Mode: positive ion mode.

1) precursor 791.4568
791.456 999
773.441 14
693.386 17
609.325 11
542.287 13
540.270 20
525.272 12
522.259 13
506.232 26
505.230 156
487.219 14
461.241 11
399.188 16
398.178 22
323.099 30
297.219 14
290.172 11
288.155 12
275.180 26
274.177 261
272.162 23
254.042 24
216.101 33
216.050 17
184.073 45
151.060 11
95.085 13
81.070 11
Unknown. Retention time: 546 s.

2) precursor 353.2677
353.269 215 C21H37O4+ precursor
335.257 147 C21H35O3+
261.221 999 C18H29O+
243.210 346 C18H27+
187.148 156 C14H19+
173.132 248 C13H17+
163.148 230 C12H19+
161.132 158 C12H17+
159.116 185 C12H15+
149.132 319 C11H17+
147.117 167 C11H15+
145.101 184 C11H13+
137.132 116 C10H17+
135.117 380 C10H15+
133.101 149 C10H13+
131.085 180 C10H11+
123.116 301 C9H15+
121.101 390 C9H13+
119.085 121 C9H11+
109.101 411 C8H13+
107.085 345 C8H11+
105.070 125 C8H9+
95.085 747 C7H11+
93.070 350 C7H9+
81.070 783 C6H9+
79.054 169 C6H7+
69.070 116 C5H9+
67.054 556 C5H7+
Ion formula C21H37O4+; adduct and structure open. Likely class: Fatty Acyls. Confidence 1.00. Retention time: 538 s.

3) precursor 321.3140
321.314 999 C22H41O+ precursor
303.304 237 C22H39+
163.148 49 C12H19+
163.111 38
149.132 112 C11H17+
137.132 77 C10H17+
135.116 153 C10H15+
125.132 62 C9H17+
123.117 137 C9H15+
121.101 156 C9H13+
111.117 213 C8H15+
111.080 50 C7H11O+
109.101 277 C8H13+
107.085 74 C8H11+
97.101 433 C7H13+
97.065 42 C6H9O+
95.085 412 C7H11+
93.070 71 C7H9+
85.101 71 C6H13+
85.065 37 C5H9O+
83.085 436 C6H11+
81.070 323 C6H9+
71.085 124 C5H11+
69.070 428 C5H9+
67.054 146 C5H7+
62.060 42
57.070 186 C4H9+
55.054 152 C4H7+
Ion formula C22H41O+; adduct and structure open. Likely class: Fatty Acyls. Confidence 1.00. Retention time: 557 s.

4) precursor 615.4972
337.272 248 C21H37O3+
335.256 452
335.217 121
261.221 275 C18H29O+
173.132 125 C13H17+
163.148 106 C12H19+
161.132 133 C12H17+
149.132 178 C11H17+
147.116 159 C11H15+
145.101 136 C11H13+
135.116 252 C10H15+
133.101 187 C10H13+
131.085 162 C10H11+
123.116 254 C9H15+
121.101 345 C9H13+
119.085 166 C9H11+
109.101 446 C8H13+
107.085 301 C8H11+
105.070 164 C8H9+
95.085 831 C7H11+
93.070 427 C7H9+
91.054 156 C7H7+
83.085 182 C6H11+
81.070 999 C6H9+
79.054 232 C6H7+
69.070 199 C5H9+
67.054 804 C5H7+
55.054 162 C4H7+
Ion formula C39H67O5+; adduct and structure open. Likely class: Glycerolipids. Confidence 0.99. Retention time: 539 s.

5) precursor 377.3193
377.319 498 C28H41+ precursor
293.225 97 C22H29+
253.194 112 C19H25+
252.186 131 C19H24+•
251.179 180 C19H23+
237.164 40 C18H21+
225.163 51 C17H21+
213.163 40 C16H21+
211.148 70 C16H19+
199.148 55 C15H19+
197.132 60 C15H17+
183.116 105 C14H15+
159.116 72 C12H15+
157.101 155 C12H13+
155.085 42 C12H11+
125.132 99 C9H17+
123.116 57 C9H15+
121.101 55 C9H13+
109.101 85 C8H13+
107.085 65 C8H11+
95.085 91 C7H11+
83.085 298 C6H11+
81.070 213 C6H9+
70.073 44
69.070 999 C5H9+
67.054 53 C5H7+
57.070 221 C4H9+
55.054 50 C4H7+
Ion formula C28H41+; adduct and structure open. Likely class: Steroids and steroid derivatives. Confidence 1.00. Retention time: 517 s.

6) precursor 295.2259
295.225 189 C18H31O3+ precursor
277.215 999 C18H29O2+
179.143 594 C12H19O+
161.132 330 C12H17+
151.111 487 C10H15O+
149.132 187 C11H17+
147.117 242 C11H15+
135.117 390 C10H15+
133.101 249 C10H13+
126.091 211
121.101 318 C9H13+
119.085 192 C9H11+
109.101 260 C8H13+
107.085 406 C8H11+
105.070 237 C8H9+
99.080 667 C6H11O+
95.085 471 C7H11+
95.049 252 C6H7O+
93.070 487 C7H9+
91.054 206 C7H7+
83.085 254 C6H11+
81.070 552 C6H9+
79.054 304 C6H7+
71.085 663 C5H11+
69.070 274 C5H9+
67.054 450 C5H7+
59.049 273
55.054 218 C4H7+
[M+H]+ of FA 18:3;O, C18H30O3; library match, given at the level the spectrum supports. The places of the oxygens and of any double bond are not determined. (fatty acid). Retention time: 573 s.

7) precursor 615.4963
615.496 302 C39H67O5+ precursor
337.273 239 C21H37O3+
335.257 497 C21H35O3+
261.221 264 C18H29O+
259.205 130 C18H27O+
173.132 142 C13H17+
161.132 152 C12H17+
149.132 201 C11H17+
147.116 182 C11H15+
145.101 146 C11H13+
135.116 304 C10H15+
133.101 252 C10H13+
131.085 160 C10H11+
123.116 258 C9H15+
121.101 377 C9H13+
119.085 188 C9H11+
109.101 466 C8H13+
107.085 315 C8H11+
105.070 194 C8H9+
95.085 869 C7H11+
93.070 393 C7H9+
91.054 154 C7H7+
83.085 210 C6H11+
81.070 999 C6H9+
79.054 220 C6H7+
69.070 236 C5H9+
67.054 717 C5H7+
55.054 169 C4H7+
Ion formula C39H67O5+; adduct and structure open. Likely class: Glycerolipids. Confidence 0.99. Retention time: 569 s.

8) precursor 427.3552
427.356 999 C29H47O2+ precursor
409.347 81
381.314 47 C27H41O+
214.107 68
175.111 71 C12H15O+
161.132 76 C12H17+
159.116 54 C12H15+
157.101 46 C12H13+
149.132 58 C11H17+
147.116 70 C11H15+
135.116 73 C10H15+
133.101 64 C10H13+
123.116 61 C9H15+
121.101 75 C9H13+
119.085 54 C9H11+
109.101 116 C8H13+
109.064 72 C7H9O+
107.085 80 C8H11+
105.070 45 C8H9+
97.101 80 C7H13+
97.065 75 C6H9O+
95.085 137 C7H11+
93.070 50 C7H9+
83.085 125 C6H11+
81.070 172 C6H9+
69.070 235 C5H9+
57.070 54 C4H9+
55.054 53 C4H7+
Ion C29H47O2+, likely [M+H]+ of C29H46O2; structure open. Likely class: Steroids and steroid derivatives. Confidence 0.91. Retention time: 543 s.

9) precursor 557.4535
557.455 999 C36H61O4+ precursor
539.444 82 C36H59O3+
461.361 90 C29H49O4+
175.148 85 C13H19+
173.132 72 C13H17+
161.132 101 C12H17+
159.116 91 C12H15+
149.132 89 C11H17+
149.096 94 C10H13O+
147.116 114 C11H15+
145.101 110 C11H13+
135.116 118 C10H15+
133.101 130 C10H13+
131.085 98 C10H11+
123.116 109 C9H15+
121.101 211 C9H13+
119.085 146 C9H11+
109.101 288 C8H13+
107.085 188 C8H11+
105.070 91 C8H9+
97.101 108 C7H13+
95.085 703 C7H11+
93.070 126 C7H9+
83.085 110 C6H11+
81.070 327 C6H9+
69.070 150 C5H9+
67.054 248 C5H7+
55.054 82 C4H7+
Ion formula C36H61O4+; adduct and structure open. Likely class: Fatty Acyls. Confidence 1.00. Retention time: 528 s.

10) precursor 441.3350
441.333 71 C29H45O3+ precursor
423.324 58 C29H43O2+
231.138 48 C15H19O2+
219.137 39
205.122 166 C13H17O2+
203.107 38
191.106 45 C12H15O2+
181.086 98 C10H13O3+
166.094 71
165.091 999 C10H13O2+
163.075 119 C10H11O2+
149.132 51 C11H17+
147.117 40
139.075 70 C8H11O2+
137.132 69 C10H17+
135.117 67 C10H15+
135.080 57 C9H11O+
123.116 71 C9H15+
121.101 81 C9H13+
119.085 34
109.101 133 C8H13+
107.085 73 C8H11+
95.085 203 C7H11+
93.070 66 C7H9+
81.070 505 C6H9+
69.070 199 C5H9+
67.054 40 C5H7+
Ion C29H45O3+, likely [M+H]+ of C29H44O3; structure open. Likely class: Prenol lipids. Confidence 0.81. Retention time: 562 s.
Candidates for C29H44O3 [M+H]+, with the chance of each: Vatiquinone, CC(C)=CCCC(C)=CCCC(C)=CCCC(C)(O)CCC1=C(C)C(=O)C(C)=C(C)C1=O 0.41; 13'-hydroxy-alpha-tocotrienol, CC(=CCCC(C)=CCCC(C)=CCCC1(C)CCc2c(C)c(O)c(C)c(C)c2O1)CO 0.13; CC(C)=CCCC(C)=CCCC(C)=CCCC1(C)CCc2c(CO)c(O)c(C)c(C)c2O1 0.06; none of these 0.40

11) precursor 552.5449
552.544 920 C34H70N3O2+ precursor
535.521 31
534.451 60
366.372 75 C24H48NO+
272.221 60
272.162 62
254.211 40
184.169 58 C11H22NO+
171.157 49
170.153 999 C10H20NO+
113.096 45 C7H13O+
95.085 32
83.085 34
81.070 32
72.081 31
71.049 31
70.065 163 C4H8N+
57.070 32
Ion formula probably C34H70N3O2+. Confidence 0.64. Retention time: 544 s.

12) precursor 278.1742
278.174 999 C16H24NO3+ precursor
208.096 41 C11H14NO3+
182.081 35 C9H12NO3+
173.132 17 C13H17+
168.065 17 C8H10NO3+
163.148 17 C12H19+
154.049 63 C7H8NO3+
149.132 48 C11H17+
147.116 23 C11H15+
140.034 174 C6H6NO3+
135.116 81 C10H15+
133.101 21 C10H13+
123.116 33 C9H15+
121.101 62 C9H13+
119.085 19 C9H11+
109.101 68 C8H13+
107.085 76 C8H11+
105.070 23 C8H9+
97.101 43 C7H13+
95.085 124 C7H11+
93.070 111 C7H9+
91.054 21 C7H7+
83.085 26 C6H11+
81.070 141 C6H9+
79.054 52 C6H7+
69.070 35 C5H9+
67.054 98 C5H7+
55.054 26 C4H7+
Ion C16H24NO3+, likely [M+H]+ of C16H23NO3; structure open. Confidence 0.97. Retention time: 572 s.
Candidates for C16H23NO3 [M+H]+, with the chance of each: Cordypyridone B, C=CC1(C)CC(C)CC(C)C1c1c(O)ccn(O)c1=O 0.18; CC1CC(C)C2c3c(ccn(O)c3=O)OC(C)C2(C)C1 0.08; Asperpyridone A, COn1ccc2c(c1=O)C1C(C)CC(C)CC1C(C)O2 0.04; Hypocrellutin A, CC1CC(C)C2c3c(ccn(O)c3=O)OC(C)(C1)C2C 0.04; Methyl pyridoxatin, C=CC1CC(C)CC(C)C1c1c(O)ccn(OC)c1=O 0.03; none of these 0.63

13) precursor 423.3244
423.324 118 C29H43O2+ precursor
231.137 46 C15H19O2+
217.122 32
205.122 170 C13H17O2+
203.179 54 C15H23+
203.106 34
191.106 67 C12H15O2+
179.106 44 C11H15O2+
177.090 38
166.094 58
165.091 999 C10H13O2+
163.148 47 C12H19+
149.132 152 C11H17+
149.096 40
147.116 47 C11H15+
137.132 54 C10H17+
135.116 88 C10H15+
123.116 109 C9H15+
121.101 89 C9H13+
119.085 35
109.101 163 C8H13+
107.085 75 C8H11+
95.085 185 C7H11+
93.070 62 C7H9+
83.085 40 C6H11+
81.070 269 C6H9+
69.070 93 C5H9+
67.054 42 C5H7+
Ion formula C29H43O2+; adduct and structure open. Likely class: Prenol lipids. Confidence 1.00. Retention time: 544 s.
Candidates, with the chance of each: Vatiquinone, CC(C)=CCCC(C)=CCCC(C)=CCCC(C)(O)CCC1=C(C)C(=O)C(C)=C(C)C1=O as [M+H-H2O]+ 0.30; CC(C)=CCCC(C)=CC=CC(C)=CCCC1(C)CCc2c(C)c(O)c(C)c(C)c2O1 as [M+H]+ 0.10; none of these 0.60

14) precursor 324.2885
324.289 127 C20H38NO2+ precursor
307.261 35
306.278 39
284.294 36
265.252 54 C18H33O+
247.241 46 C18H31+
163.148 30
149.132 41 C11H17+
135.116 45 C10H15+
123.116 33
121.101 52 C9H13+
109.101 66 C8H13+
107.085 41 C8H11+
97.101 60 C7H13+
95.085 112 C7H11+
93.070 36
85.101 42 C6H13+
83.085 73 C6H11+
81.070 122 C6H9+
71.085 64 C5H11+
69.070 79 C5H9+
67.054 78 C5H7+
62.060 999 C2H8NO+
57.070 73 C4H9+
[M+H]+ of NAE 18:2, C20H37NO2. Confidence 0.95. Retention time: 527 s.

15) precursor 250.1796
250.179 999 C15H24NO2+ precursor
232.169 53 C15H22NO+
181.122 47 C11H17O2+
180.101 44 C10H14NO2+
152.070 29 C8H10NO2+
135.117 29 C10H15+
125.096 252 C8H13O+
107.085 53 C8H11+
97.101 135 C7H13+
96.044 837 C5H6NO+
81.070 50 C6H9+
70.065 905 C4H8N+
68.049 30 C4H6N+
67.054 49 C5H7+
55.054 48 C4H7+
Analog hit: *N1C=CCC1 with * = one 11:1;O3 acyl chain | [M+H-H2O]+ | delta -15.9949 | -O. That gives C15H24NO2+. Treat the relationship as a lead only. Retention time: 556 s.

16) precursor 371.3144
147.065 658 C6H11O4+
130.058 33
129.054 999 C6H9O3+
111.044 598 C6H7O2+
101.059 504 C5H9O2+
83.049 64 C5H7O+
71.085 249 C5H11+
57.070 180 C4H9+
55.054 65 C4H7+
Level 2: Di(2-ethylhexyl) adipate | C22H42O4 | [M+H]+ | CCCCC(CC)COC(=O)CCCCC(=O)OCC(CC)CCCC. (Fatty Acyls). Retention time: 556 s.

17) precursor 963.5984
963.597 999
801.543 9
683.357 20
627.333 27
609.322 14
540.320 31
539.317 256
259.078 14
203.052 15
No confident match or formula. Retention time: 559 s.

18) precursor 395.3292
395.329 335 C28H43O+ precursor
377.319 200 C28H41+
354.336 197
293.226 143 C22H29+
253.194 124 C19H25+
251.179 167 C19H23+
225.163 178 C17H21+
213.163 198 C16H21+
211.148 222 C16H19+
199.148 185 C15H19+
185.132 129 C14H17+
183.118 115
182.117 303
159.116 108 C12H15+
157.101 122 C12H13+
125.132 124 C9H17+
123.117 136 C9H15+
121.101 122 C9H13+
109.101 185 C8H13+
107.085 101 C8H11+
97.101 189 C7H13+
95.085 252 C7H11+
83.085 453 C6H11+
81.070 271 C6H9+
69.070 999 C5H9+
60.044 186
57.070 218 C4H9+
55.054 121 C4H7+
Ion formula C28H43O+; adduct and structure open. Confidence 0.99. Retention time: 518 s.
Candidates for C28H42O [M+H]+, with the chance of each: CC(C)C(C)C=CC(C)C1CC=C2C3=C(CCC21C)C1(C)CCC(O)CC1=CC3 0.31; none of these 0.69

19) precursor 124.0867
124.087 999 C6H10N3+ precursor
107.060 25 C6H7N2+
97.076 13 C5H9N2+
96.044 35
95.049 10
84.044 14
83.060 61 C4H7N2+
82.065 9 C5H8N+
82.052 9
81.070 20
81.045 24 C4H5N2+
80.049 23 C5H6N+
79.054 9
69.962 13
68.050 8 C4H6N+
56.050 10 C3H6N+
Ion formula C6H10N3+; adduct and structure open. Likely class: Diazines. Confidence 1.00. Retention time: 569 s.

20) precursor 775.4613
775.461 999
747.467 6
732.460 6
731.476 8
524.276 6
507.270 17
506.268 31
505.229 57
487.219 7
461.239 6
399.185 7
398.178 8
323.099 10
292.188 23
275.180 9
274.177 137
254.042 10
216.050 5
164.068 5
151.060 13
No annotation. Retention time: 523 s.

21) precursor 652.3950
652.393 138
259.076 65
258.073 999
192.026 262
No annotation. Retention time: 544 s.

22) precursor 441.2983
316.234 66
315.231 515 C21H31O2+
260.091 77
191.106 153 C12H15O2+
173.096 75 C12H13O+
165.091 78 C10H13O2+
163.148 73 C12H19+
149.132 311 C11H17+
147.116 103 C11H15+
145.101 71 C11H13+
135.116 123 C10H15+
133.101 74 C10H13+
125.132 86 C9H17+
123.116 114 C9H15+
121.101 151 C9H13+
119.085 86 C9H11+
109.101 200 C8H13+
109.065 162 C7H9O+
107.085 153 C8H11+
97.101 72 C7H13+
95.085 259 C7H11+
93.070 146 C7H9+
83.085 415 C6H11+
81.070 271 C6H9+
69.070 999 C5H9+
67.054 70 C5H7+
57.070 192 C4H9+
55.054 70 C4H7+
Ion formula probably C28H41O4+. Confidence 0.88. Retention time: 520 s.

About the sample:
Source given for the study: Alternaria
Mass spectrometer: Q Exactive
Material: fungal culture extract
Extract: ethyl acetate
Time: 3 weeks
Method: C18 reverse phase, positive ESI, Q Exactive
Study: Chemical and Genetic Fungal Diversity
MassIVE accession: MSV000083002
